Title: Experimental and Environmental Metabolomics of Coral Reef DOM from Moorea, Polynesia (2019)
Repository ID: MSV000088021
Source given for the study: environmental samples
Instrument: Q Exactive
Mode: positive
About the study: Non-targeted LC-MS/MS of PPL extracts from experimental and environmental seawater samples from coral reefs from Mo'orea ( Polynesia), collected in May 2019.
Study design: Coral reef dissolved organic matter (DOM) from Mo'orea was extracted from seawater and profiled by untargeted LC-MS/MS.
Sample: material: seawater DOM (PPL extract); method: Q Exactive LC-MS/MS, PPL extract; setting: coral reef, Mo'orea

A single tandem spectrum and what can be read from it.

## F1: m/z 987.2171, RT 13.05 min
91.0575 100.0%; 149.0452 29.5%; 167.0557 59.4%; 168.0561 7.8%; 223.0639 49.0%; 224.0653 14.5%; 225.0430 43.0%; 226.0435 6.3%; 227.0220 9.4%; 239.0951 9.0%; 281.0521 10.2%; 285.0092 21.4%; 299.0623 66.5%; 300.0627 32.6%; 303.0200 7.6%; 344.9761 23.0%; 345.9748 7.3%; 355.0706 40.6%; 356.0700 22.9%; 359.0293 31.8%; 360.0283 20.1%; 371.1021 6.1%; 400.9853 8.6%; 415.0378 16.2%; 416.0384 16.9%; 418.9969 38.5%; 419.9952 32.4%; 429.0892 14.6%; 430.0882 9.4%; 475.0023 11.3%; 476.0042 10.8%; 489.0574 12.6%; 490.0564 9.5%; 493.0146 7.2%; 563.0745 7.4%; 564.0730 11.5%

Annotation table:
F1 (987.2171): No annotation.
